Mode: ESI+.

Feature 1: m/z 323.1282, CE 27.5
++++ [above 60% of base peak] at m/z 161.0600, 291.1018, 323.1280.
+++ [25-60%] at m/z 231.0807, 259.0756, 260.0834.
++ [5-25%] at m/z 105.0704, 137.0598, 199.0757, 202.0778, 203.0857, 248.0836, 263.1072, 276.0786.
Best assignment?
Ion formula C20H19O4+; adduct and structure open.
Peak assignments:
- 323.1280 C20H19O4+ precursor
- 291.1018 C19H15O3+ loss of CH4O
- 276.0786 C18H12O3+•
- 263.1072 C18H15O2+ loss of C2H4O2
- 260.0834 C18H12O2+•
- 259.0756 C18H11O2+ loss of C2H8O2
- 248.0836 C17H12O2+•
- 231.0807 C17H11O+ loss of C3H8O3
- 203.0857 C16H11+ loss of C4H8O4
- 202.0778 C16H10+•
- 199.0757 C13H11O2+ loss of C7H8O2
- 161.0600 C10H9O2+ loss of C10H10O2
- 137.0598 C8H9O2+ loss of C12H10O2
- 105.0704 C8H9+

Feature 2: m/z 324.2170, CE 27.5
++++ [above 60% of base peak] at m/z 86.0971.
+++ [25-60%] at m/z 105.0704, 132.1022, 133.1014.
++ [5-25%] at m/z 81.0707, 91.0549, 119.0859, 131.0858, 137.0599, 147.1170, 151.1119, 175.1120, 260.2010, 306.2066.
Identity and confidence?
[M+H]+ of C18H29NO4. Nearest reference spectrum JA-L-Ile, CCC=CCC1C(=O)CCC1CC(=O)NC(C(=O)O)C(C)CC; the fit is partial, so an isomer is as likely. Compound class: Organic acids and derivatives > Carboxylic acids and derivatives.
Peak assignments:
- 306.2066 C18H28NO3+ loss of H2O
- 260.2010 C17H26NO+ loss of CH2O2 + H2O
- 175.1120 C12H15O+ loss of C6H15NO3
- 151.1119 C10H15O+ loss of C8H15NO3
- 147.1170 C11H15+ loss of C7H15NO4
- 133.1014 C10H13+ loss of C8H17NO4
- 132.1022 C6H14NO2+ loss of C12H16O2
- 131.0858 C10H11+ loss of C8H19NO4
- 119.0859 C9H11+
- 105.0704 C8H9+
- 91.0549 C7H7+
- 86.0971 C5H12N+
- 81.0707 C6H9+

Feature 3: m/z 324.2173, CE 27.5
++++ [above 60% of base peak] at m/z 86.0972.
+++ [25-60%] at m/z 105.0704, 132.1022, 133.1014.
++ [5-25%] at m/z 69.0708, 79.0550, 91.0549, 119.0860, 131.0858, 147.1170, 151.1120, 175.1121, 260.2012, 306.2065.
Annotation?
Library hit: JA-L-Ile; C18H29NO4; [M+H]+; CCC=CCC1C(=O)CCC1CC(=O)NC(C(=O)O)C(C)CC. A positional isomer or stereoisomer could give the same spectrum.
Peak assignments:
- 306.2065 C18H28NO3+ loss of H2O
- 260.2012 C17H26NO+ loss of CH2O2 + H2O
- 175.1121 C12H15O+ loss of C6H15NO3
- 151.1120 C10H15O+ loss of C8H15NO3
- 147.1170 C11H15+ loss of C7H15NO4
- 133.1014 C10H13+ loss of C8H17NO4
- 132.1022 C6H14NO2+ loss of C12H16O2
- 131.0858 C10H11+ loss of C8H19NO4
- 119.0860 C9H11+
- 105.0704 C8H9+
- 91.0549 C7H7+
- 86.0972 C5H12N+
- 79.0550 C6H7+
- 69.0708 C5H9+

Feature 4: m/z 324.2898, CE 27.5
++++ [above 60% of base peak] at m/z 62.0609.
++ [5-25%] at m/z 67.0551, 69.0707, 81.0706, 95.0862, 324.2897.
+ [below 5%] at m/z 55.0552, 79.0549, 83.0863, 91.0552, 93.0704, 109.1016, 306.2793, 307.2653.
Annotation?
Lipid NAE 18:2 (C20H37NO2, [M+H]+); chains and positions are not fixed.
Peak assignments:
- 324.2897 C20H38NO2+ precursor
- 109.1016 C8H13+
- 95.0862 C7H11+
- 81.0706 C6H9+
- 69.0707 C5H9+
- 67.0551 C5H7+
- 62.0609 C2H8NO+
- 55.0552 C4H7+

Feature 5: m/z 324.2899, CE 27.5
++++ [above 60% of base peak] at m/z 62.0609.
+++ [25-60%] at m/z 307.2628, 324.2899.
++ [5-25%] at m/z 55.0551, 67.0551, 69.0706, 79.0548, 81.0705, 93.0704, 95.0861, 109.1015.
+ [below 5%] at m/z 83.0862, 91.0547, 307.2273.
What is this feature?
Lipid NAE 18:2 (C20H37NO2, [M+H]+); chains and positions are not fixed.
Peak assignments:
- 324.2899 C20H38NO2+ precursor
- 307.2628 C20H35O2+ loss of NH3
- 109.1015 C8H13+
- 95.0861 C7H11+
- 93.0704 C7H9+
- 81.0705 C6H9+
- 79.0548 C6H7+
- 69.0706 C5H9+
- 67.0551 C5H7+
- 62.0609 C2H8NO+
- 55.0551 C4H7+

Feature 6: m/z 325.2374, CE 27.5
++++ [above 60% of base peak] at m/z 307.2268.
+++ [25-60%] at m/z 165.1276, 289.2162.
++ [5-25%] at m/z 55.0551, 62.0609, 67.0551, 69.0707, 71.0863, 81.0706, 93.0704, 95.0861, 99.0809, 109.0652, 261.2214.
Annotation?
Likely formula C19H32O4 ([M+H]+, ion C19H33O4+).
Peak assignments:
- 307.2268 C19H31O3+ loss of H2O
- 289.2162 C19H29O2+ loss of 2 H2O
- 261.2214 C18H29O+ loss of CH2O2 + H2O
- 165.1276 C11H17O+ loss of C8H16O3
- 109.0652 C7H9O+
- 99.0809 C6H11O+
- 95.0861 C7H11+
- 93.0704 C7H9+
- 81.0706 C6H9+
- 71.0863 C5H11+
- 69.0707 C5H9+
- 67.0551 C5H7+
- 55.0551 C4H7+

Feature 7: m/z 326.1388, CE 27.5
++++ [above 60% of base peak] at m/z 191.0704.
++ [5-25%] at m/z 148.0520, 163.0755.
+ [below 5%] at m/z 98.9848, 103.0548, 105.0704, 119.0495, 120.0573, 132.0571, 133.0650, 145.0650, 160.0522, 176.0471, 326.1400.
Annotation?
Ion formula C19H20NO4+; adduct and structure open. Likely class: Cinnamic acids and derivatives.
Peak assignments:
- 326.1400 C19H20NO4+ precursor
- 191.0704 C11H11O3+ loss of C8H9NO
- 163.0755 C10H11O2+ loss of C9H9NO2

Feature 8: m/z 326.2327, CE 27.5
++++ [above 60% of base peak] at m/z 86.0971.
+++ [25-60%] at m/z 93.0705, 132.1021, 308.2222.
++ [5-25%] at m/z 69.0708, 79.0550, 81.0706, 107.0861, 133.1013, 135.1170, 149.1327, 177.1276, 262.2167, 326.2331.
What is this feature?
Likely formula C18H31NO4 ([M+H]+, ion C18H32NO4+). Likely class: Carboxylic acids and derivatives.
Ranked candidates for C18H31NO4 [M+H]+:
- N-<9,10-dihydrojasmonoyl>-(S)-isoleucine, CCCCCC1C(=O)CCC1CC(=O)NC(C(=O)O)C(C)CC 21%
- none of these 79%
Peak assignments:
- 326.2331 C18H32NO4+ precursor
- 308.2222 C18H30NO3+ loss of H2O
- 262.2167 C17H28NO+ loss of CH2O2 + H2O
- 177.1276 C12H17O+ loss of C6H15NO3
- 149.1327 C11H17+ loss of C7H15NO4
- 135.1170 C10H15+ loss of C8H17NO4
- 133.1013 C10H13+ loss of C8H19NO4
- 132.1021 C6H14NO2+ loss of C12H18O2
- 107.0861 C8H11+
- 93.0705 C7H9+
- 86.0971 C5H12N+
- 81.0706 C6H9+
- 79.0550 C6H7+
- 69.0708 C5H9+

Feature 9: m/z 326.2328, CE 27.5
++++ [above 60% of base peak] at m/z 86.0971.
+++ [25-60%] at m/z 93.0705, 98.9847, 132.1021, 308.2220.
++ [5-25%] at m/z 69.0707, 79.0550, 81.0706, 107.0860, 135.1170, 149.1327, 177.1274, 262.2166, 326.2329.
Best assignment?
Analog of 3-hydroxylauroyl leucine (CCCCCCCCCC(O)CC(=O)NC(CC(C)C)C(=O)O); mass difference -4.0313, -H4. So [M+H]+ of C18H31NO4. The formula is firmer than the structure.
Peak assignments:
- 326.2329 C18H32NO4+ precursor
- 308.2220 C18H30NO3+ loss of H2O
- 262.2166 C17H28NO+ loss of CH2O2 + H2O
- 177.1274 C12H17O+ loss of C6H15NO3
- 132.1021 C6H14NO2+ loss of C12H18O2
- 107.0860 C8H11+
- 93.0705 C7H9+
- 86.0971 C5H12N+
- 81.0706 C6H9+
- 79.0550 C6H7+
- 69.0707 C5H9+

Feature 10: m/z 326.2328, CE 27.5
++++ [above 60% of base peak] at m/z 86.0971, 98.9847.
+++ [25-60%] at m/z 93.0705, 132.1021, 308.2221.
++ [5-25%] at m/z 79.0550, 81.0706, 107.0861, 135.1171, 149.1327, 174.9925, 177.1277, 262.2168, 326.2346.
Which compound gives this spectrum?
Ion formula C18H32NO4+; adduct and structure open. Likely class: Carboxylic acids and derivatives.
Ranked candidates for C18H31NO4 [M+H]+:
- N-<9,10-dihydrojasmonoyl>-(S)-isoleucine, CCCCCC1C(=O)CCC1CC(=O)NC(C(=O)O)C(C)CC 21%
- none of these 79%
Peak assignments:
- 326.2346 C18H32NO4+ precursor
- 308.2221 C18H30NO3+ loss of H2O
- 262.2168 C17H28NO+ loss of CH2O2 + H2O
- 177.1277 C12H17O+ loss of C6H15NO3
- 149.1327 C11H17+ loss of C7H15NO4
- 135.1171 C10H15+ loss of C8H17NO4
- 132.1021 C6H14NO2+ loss of C12H18O2
- 107.0861 C8H11+
- 93.0705 C7H9+
- 86.0971 C5H12N+
- 81.0706 C6H9+
- 79.0550 C6H7+

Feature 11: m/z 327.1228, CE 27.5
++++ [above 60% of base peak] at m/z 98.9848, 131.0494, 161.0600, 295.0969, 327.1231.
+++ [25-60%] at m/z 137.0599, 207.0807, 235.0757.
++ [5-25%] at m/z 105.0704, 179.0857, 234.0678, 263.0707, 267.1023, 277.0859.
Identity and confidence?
Ion formula C19H19O5+; adduct and structure open.
Peak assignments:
- 327.1231 C19H19O5+ precursor
- 295.0969 C18H15O4+ loss of CH4O
- 277.0859 C18H13O3+ loss of CH6O2
- 267.1023 C17H15O3+ loss of C2H4O2
- 263.0707 C17H11O3+ loss of C2H8O2
- 235.0757 C16H11O2+ loss of C3H8O3
- 234.0678 C16H10O2+•
- 207.0807 C15H11O+ loss of C4H8O4
- 179.0857 C14H11+ loss of C5H8O5
- 161.0600 C10H9O2+ loss of C9H10O3
- 137.0599 C8H9O2+ loss of C11H10O3
- 131.0494 C9H7O+ loss of C10H12O4
- 105.0704 C8H9+

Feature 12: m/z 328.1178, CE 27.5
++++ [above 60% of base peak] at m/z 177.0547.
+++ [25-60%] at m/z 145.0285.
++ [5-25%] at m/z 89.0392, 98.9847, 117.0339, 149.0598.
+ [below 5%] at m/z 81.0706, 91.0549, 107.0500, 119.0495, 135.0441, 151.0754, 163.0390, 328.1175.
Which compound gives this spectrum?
Ion formula C18H18NO5+; adduct and structure open.
Peak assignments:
- 328.1175 C18H18NO5+ precursor
- 177.0547 C10H9O3+ loss of C8H9NO2
- 149.0598 C9H9O2+ loss of C9H9NO3
- 145.0285 C9H5O2+ loss of C9H13NO3
- 117.0339 C8H5O+
- 89.0392 C7H5+

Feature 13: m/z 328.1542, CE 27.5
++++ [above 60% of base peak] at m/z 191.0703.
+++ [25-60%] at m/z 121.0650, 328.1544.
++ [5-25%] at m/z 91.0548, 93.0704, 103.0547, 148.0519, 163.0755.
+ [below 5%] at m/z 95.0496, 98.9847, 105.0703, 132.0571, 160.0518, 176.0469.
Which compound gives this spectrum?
Ion formula C19H22NO4+; adduct and structure open. Likely class: Cinnamic acids and derivatives.
Peak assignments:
- 328.1544 C19H22NO4+ precursor
- 191.0703 C11H11O3+ loss of C8H11NO
- 163.0755 C10H11O2+ loss of C9H11NO2
- 121.0650 C8H9O+
- 103.0547 C8H7+
- 93.0704 C7H9+
- 91.0548 C7H7+

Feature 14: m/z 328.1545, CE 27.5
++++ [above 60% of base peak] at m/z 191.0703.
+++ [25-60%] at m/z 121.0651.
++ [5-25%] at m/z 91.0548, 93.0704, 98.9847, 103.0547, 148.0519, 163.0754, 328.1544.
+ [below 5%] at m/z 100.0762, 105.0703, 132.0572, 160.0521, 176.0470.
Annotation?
Ion formula C19H22NO4+; adduct and structure open. Likely class: Cinnamic acids and derivatives.
Peak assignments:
- 328.1544 C19H22NO4+ precursor
- 191.0703 C11H11O3+ loss of C8H11NO
- 163.0754 C10H11O2+ loss of C9H11NO2
- 121.0651 C8H9O+
- 103.0547 C8H7+
- 93.0704 C7H9+
- 91.0548 C7H7+

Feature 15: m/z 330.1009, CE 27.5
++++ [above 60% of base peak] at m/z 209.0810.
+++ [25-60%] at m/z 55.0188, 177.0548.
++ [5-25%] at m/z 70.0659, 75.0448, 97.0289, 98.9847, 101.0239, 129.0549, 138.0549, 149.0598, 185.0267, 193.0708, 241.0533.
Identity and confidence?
Likely formula C14H19NO6S ([M+H]+, ion C14H20NO6S+).
Peak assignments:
- 241.0533 C11H13O4S+ loss of C3H7NO2
- 209.0810 C11H13O4+ loss of C3H7NO2S
- 193.0708 C7H13O6+ loss of C7H7NS
- 185.0267 C8H9O3S+ loss of C6H11NO3
- 177.0548 C10H9O3+ loss of C4H11NO3S
- 149.0598 C9H9O2+ loss of C5H11NO4S
- 138.0549 C7H8NO2+ loss of C7H12O4S
- 129.0549 C6H9O3+
- 101.0239 C4H5O3+
- 97.0289 C5H5O2+
- 75.0448 C3H7O2+
- 70.0659 C4H8N+
- 55.0188 C3H3O+

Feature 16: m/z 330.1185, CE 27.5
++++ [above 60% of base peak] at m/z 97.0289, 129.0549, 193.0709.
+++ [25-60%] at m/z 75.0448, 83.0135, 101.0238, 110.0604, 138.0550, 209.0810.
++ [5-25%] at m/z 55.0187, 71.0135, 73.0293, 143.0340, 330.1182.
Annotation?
Ion formula C14H20NO8+; adduct and structure open.
Peak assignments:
- 330.1182 C14H20NO8+ precursor
- 209.0810 C11H13O4+ loss of C3H7NO4
- 193.0709 C7H13O6+ loss of C7H7NO2
- 143.0340 C6H7O4+ loss of C8H13NO4
- 138.0550 C7H8NO2+ loss of C7H12O6
- 129.0549 C6H9O3+
- 110.0604 C6H8NO+
- 101.0238 C4H5O3+
- 97.0289 C5H5O2+
- 83.0135 C4H3O2+
- 75.0448 C3H7O2+
- 73.0293 C3H5O2+
- 71.0135 C3H3O2+
- 55.0187 C3H3O+

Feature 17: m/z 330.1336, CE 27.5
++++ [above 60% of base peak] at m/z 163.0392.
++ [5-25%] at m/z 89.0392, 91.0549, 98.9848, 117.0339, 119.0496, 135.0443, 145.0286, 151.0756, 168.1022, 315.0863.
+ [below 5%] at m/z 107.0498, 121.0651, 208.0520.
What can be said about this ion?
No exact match. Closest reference: n-trans-caffeoyltyramine, O=C(C=Cc1ccc(O)c(O)c1)NCCc1ccc(O)cc1 ([M+H]+ 300.1230), shifted by +30.0106 (+CH2O). Likely C18H19NO5, observed as [M+H]+. Treat the relationship as a lead only.
Peak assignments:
- 168.1022 C9H14NO2+ loss of C9H6O3
- 163.0392 C9H7O3+ loss of C9H13NO2
- 151.0756 C9H11O2+ loss of C9H9NO3
- 145.0286 C9H5O2+ loss of C9H15NO3
- 135.0443 C8H7O2+ loss of C10H13NO3
- 121.0651 C8H9O+
- 119.0496 C8H7O+
- 117.0339 C8H5O+
- 107.0498 C7H7O+
- 91.0549 C7H7+
- 89.0392 C7H5+

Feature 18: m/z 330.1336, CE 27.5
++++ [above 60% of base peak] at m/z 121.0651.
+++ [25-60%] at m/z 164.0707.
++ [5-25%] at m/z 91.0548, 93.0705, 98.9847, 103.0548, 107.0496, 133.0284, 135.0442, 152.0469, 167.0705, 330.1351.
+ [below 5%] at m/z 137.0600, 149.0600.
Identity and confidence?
Ion formula C18H20NO5+; adduct and structure open.
Peak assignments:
- 330.1351 C18H20NO5+ precursor
- 167.0705 C9H11O3+ loss of C9H9NO2
- 164.0707 C9H10NO2+ loss of C9H10O3
- 152.0469 C8H8O3+•
- 149.0600 C9H9O2+ loss of C9H11NO3
- 137.0600 C8H9O2+ loss of C10H11NO3
- 135.0442 C8H7O2+ loss of C10H13NO3
- 133.0284 C8H5O2+ loss of C10H15NO3
- 121.0651 C8H9O+
- 107.0496 C7H7O+
- 103.0548 C8H7+
- 93.0705 C7H9+
- 91.0548 C7H7+

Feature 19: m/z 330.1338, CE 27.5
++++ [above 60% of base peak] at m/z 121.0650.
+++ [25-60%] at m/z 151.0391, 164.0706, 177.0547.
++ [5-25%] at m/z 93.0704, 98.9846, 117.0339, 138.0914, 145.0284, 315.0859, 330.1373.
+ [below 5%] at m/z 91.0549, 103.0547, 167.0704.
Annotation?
Likely formula C18H19NO5 ([M+H]+, ion C18H20NO5+).
Peak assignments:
- 330.1373 C18H20NO5+ precursor
- 177.0547 C10H9O3+ loss of C8H11NO2
- 167.0704 C9H11O3+ loss of C9H9NO2
- 164.0706 C9H10NO2+ loss of C9H10O3
- 151.0391 C8H7O3+ loss of C10H13NO2
- 145.0284 C9H5O2+ loss of C9H15NO3
- 138.0914 C8H12NO+ loss of C10H8O4
- 121.0650 C8H9O+
- 117.0339 C8H5O+
- 103.0547 C8H7+
- 93.0704 C7H9+
- 91.0549 C7H7+

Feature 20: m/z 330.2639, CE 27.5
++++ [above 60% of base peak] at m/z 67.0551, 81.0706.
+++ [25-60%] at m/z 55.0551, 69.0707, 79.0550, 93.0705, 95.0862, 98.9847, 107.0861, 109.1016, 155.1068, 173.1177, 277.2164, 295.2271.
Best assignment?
Likely formula C18H32O4 ([M+NH4]+, ion C18H36NO4+).
Peak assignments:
- 295.2271 C18H31O3+ loss of H2O + NH3
- 277.2164 C18H29O2+ loss of 2 H2O + NH3
- 173.1177 C9H17O3+ loss of C9H19NO
- 155.1068 C9H15O2+ loss of C9H21NO2
- 109.1016 C8H13+
- 107.0861 C8H11+
- 95.0862 C7H11+
- 93.0705 C7H9+
- 81.0706 C6H9+
- 79.0550 C6H7+
- 69.0707 C5H9+
- 67.0551 C5H7+
- 55.0551 C4H7+

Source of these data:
Species named by the depositors: Bassia scoparia
Acquired on: Q Exactive
Title: Reference metabolome of Bassia scoparia, several tissues, redundant spectra removed
